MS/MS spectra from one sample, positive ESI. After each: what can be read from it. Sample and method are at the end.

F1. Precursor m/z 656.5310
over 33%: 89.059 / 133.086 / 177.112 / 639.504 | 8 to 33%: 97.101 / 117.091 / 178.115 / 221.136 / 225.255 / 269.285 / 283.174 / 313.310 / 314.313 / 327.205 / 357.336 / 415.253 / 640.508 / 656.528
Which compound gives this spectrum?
Level 3: related to the [M+NH4]+ ion of Polidocanol, CCCCCCCCCCCCOCCOCCOCCOCCOCCOCCOCCOCCOCCO, with +C4H8 (+56.0626 Da). Ion C34H74NO10+, neutral C34H70O10. Suggests C4H8 more (longer chain). The scaffold is a hypothesis. tR 7.8 min.
Peak assignments: m/z 97.101 C7H13+ | m/z 117.091 C6H13O2+ | m/z 269.285 C18H37O+ | m/z 283.174 C12H27O7+ | m/z 313.310 C20H41O2+ | m/z 357.336 C22H45O3+ | m/z 415.253 C18H39O10+ | m/z 639.504 C34H71O10+ (NH3 lost) | m/z 656.528 C34H74NO10+ precursor

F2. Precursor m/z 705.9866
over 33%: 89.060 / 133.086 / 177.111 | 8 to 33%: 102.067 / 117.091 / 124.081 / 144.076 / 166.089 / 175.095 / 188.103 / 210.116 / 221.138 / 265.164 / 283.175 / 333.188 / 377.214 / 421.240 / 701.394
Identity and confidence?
Level 4: C18H21BrF3N5O14 | [M+K]+. tR 8.1 min.
Peak assignments: m/z 89.060 C4H9O2+ | m/z 102.067 C3H8N3O+ | m/z 117.091 C6H13O2+ | m/z 144.076 C5H10N3O2+ | m/z 188.103 C7H14N3O3+ | m/z 221.138 C10H21O5+

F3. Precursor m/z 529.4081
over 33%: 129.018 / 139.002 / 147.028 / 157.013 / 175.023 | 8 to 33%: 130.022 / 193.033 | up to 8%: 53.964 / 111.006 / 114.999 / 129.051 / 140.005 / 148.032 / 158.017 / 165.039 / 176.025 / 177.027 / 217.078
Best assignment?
Composition C30H57O7+; not identified further. tR 9.0 min.
Peak assignments: m/z 129.018 C5H5O4+ | m/z 147.028 C5H7O5+ | m/z 157.013 C6H5O5+ | m/z 175.023 C6H7O6+

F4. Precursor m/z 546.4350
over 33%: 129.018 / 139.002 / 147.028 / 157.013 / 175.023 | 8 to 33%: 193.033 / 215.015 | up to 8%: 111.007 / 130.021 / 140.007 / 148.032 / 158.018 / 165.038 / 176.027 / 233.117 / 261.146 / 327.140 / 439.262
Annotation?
Likely formula C30H56O7 ([M+NH4]+, ion C30H60NO7+). Likely class: Carboxylic acids and derivatives. tR 9.0 min.
Peak assignments: m/z 111.007 C5H3O3+ | m/z 129.018 C5H5O4+ | m/z 147.028 C5H7O5+ | m/z 157.013 C6H5O5+ | m/z 175.023 C6H7O6+ | m/z 193.033 C6H9O7+

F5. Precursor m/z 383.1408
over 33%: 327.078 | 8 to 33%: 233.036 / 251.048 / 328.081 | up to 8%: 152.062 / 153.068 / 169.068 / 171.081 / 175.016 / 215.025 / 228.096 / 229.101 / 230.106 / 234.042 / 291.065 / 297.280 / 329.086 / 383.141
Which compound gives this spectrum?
Likely formula C22H23O4P ([M+H]+, ion C22H24O4P+). tR 6.8 min.
Peak assignments: m/z 153.068 C5H14O3P+ | m/z 233.036 C12H10O3P+ | m/z 251.048 C12H12O4P+ | m/z 327.078 C18H16O4P+ (C4H8 lost) | m/z 383.141 C22H24O4P+ precursor
Possible structures for C22H23O4P [M+H]+ (probability): (2-tert-butylphenyl) diphenyl phosphate, CC(C)(C)c1ccccc1OP(=O)(Oc1ccccc1)Oc1ccccc1 0.33 | (4-tert-butylphenyl) diphenyl phosphate, CC(C)(C)c1ccc(OP(=O)(Oc2ccccc2)Oc2ccccc2)cc1 0.14 | (4-butan-2-ylphenyl) diphenyl phosphate, CCC(C)c1ccc(OP(=O)(Oc2ccccc2)Oc2ccccc2)cc1 0.06 | bis(2-ethylphenyl) phenyl phosphate, CCc1ccccc1OP(=O)(Oc1ccccc1)Oc1ccccc1CC 0.03 | not listed 0.44

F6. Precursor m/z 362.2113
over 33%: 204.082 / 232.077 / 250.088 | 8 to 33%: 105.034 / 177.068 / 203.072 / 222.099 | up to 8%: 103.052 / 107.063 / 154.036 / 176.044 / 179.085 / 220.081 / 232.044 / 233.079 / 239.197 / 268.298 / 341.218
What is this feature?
Composition C24H28NO2+; not identified further. Another ion of the same compound would help confirm this. tR 7.2 min.
Peak assignments: m/z 105.034 C7H5O+ | m/z 179.085 C14H11+ | m/z 203.072 C15H9N+• | m/z 232.077 C16H10NO+ | m/z 250.088 C16H12NO2+

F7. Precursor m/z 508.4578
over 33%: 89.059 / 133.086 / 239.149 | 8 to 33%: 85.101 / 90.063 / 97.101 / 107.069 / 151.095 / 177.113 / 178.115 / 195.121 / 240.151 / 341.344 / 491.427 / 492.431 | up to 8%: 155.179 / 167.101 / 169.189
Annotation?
Likely formula C28H58O6 ([M+NH4]+, ion C28H62NO6+). tR 8.5 min.
Peak assignments: m/z 85.101 C6H13+ | m/z 97.101 C7H13+ | m/z 155.179 C11H23+ | m/z 239.149 C10H23O6+
Possible structures for C28H58O6 [M+NH4]+ (probability): 2-[2-[2-[2-(2-octadecoxyethoxy)ethoxy]ethoxy]ethoxy]ethanol, CCCCCCCCCCCCCCCCCCOCCOCCOCCOCCOCCO 0.44 | not listed 0.56

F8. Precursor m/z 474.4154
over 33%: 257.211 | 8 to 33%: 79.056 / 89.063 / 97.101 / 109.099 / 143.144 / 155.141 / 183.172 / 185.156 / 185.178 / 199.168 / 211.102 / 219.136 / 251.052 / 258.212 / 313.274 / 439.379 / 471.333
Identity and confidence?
DG 12:0_12:0, C27H52O5, [M+NH4]+; diacylglycerol by its class-specific fragments. Branching and the place of the chain on the backbone are not determined. tR 8.9 min.
Peak assignments: m/z 97.101 C7H13+ | m/z 143.144 C9H19O+ | m/z 257.211 C15H29O3+ | m/z 313.274 C19H37O3+ | m/z 439.379 C27H51O4+ (H2O + NH3 lost)

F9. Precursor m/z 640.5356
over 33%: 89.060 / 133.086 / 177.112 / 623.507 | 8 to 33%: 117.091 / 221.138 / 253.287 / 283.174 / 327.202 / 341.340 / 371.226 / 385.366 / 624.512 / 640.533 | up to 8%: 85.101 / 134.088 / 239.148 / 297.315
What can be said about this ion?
Likely formula C34H70O9 ([M+NH4]+, ion C34H74NO9+). Likely class: Organooxygen compounds. tR 8.4 min.
Peak assignments: m/z 85.101 C6H13+ | m/z 117.091 C6H13O2+ | m/z 239.148 C10H23O6+ | m/z 283.174 C12H27O7+ | m/z 297.315 C20H41O+ | m/z 327.202 C14H31O8+ | m/z 341.340 C22H45O2+ | m/z 371.226 C16H35O9+ | m/z 623.507 C34H71O9+ (NH3 lost) | m/z 640.533 C34H74NO9+ precursor
Possible structures for C34H70O9 [M+NH4]+ (probability): CCCCCCCCCCCCCCCCCCOCCOCCOCCOCCOCCOCCOCCOCCO 0.43 | not listed 0.57

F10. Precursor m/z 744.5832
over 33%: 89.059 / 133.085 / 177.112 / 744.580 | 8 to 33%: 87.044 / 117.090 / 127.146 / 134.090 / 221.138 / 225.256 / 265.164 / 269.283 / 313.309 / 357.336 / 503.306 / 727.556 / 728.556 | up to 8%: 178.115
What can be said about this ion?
Likely formula C38H78O12 ([M+NH4]+, ion C38H82NO12+). tR 7.8 min.
Peak assignments: m/z 87.044 C4H7O2+ | m/z 89.059 C4H9O2+ | m/z 221.138 C10H21O5+ | m/z 265.164 C12H25O6+ | m/z 269.283 C18H37O+ | m/z 313.309 C20H41O2+ | m/z 357.336 C22H45O3+ | m/z 503.306 C22H47O12+ | m/z 727.556 C38H79O12+ (NH3 lost) | m/z 728.556 C37H78NO12+ (CH4 lost) | m/z 744.580 C38H82NO12+ precursor
Possible structures for C38H78O12 [M+NH4]+ (probability): CCCCCCCCCCCCCCCCOCCOCCOCCOCCOCCOCCOCCOCCOCCOCCOCCO 0.43 | not listed 0.57

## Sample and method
Organism or sample type: Homo sapiens
Mass spectrometer: maXis
Material: hand skin swab
Method: reverse phase C18, ESI positive, maXis Impact HD
Treatment: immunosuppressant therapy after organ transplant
Time: clinic visit
Extract: methanol 100%
Side: Right
Clinical group: transplant recipients, chronic illness
Data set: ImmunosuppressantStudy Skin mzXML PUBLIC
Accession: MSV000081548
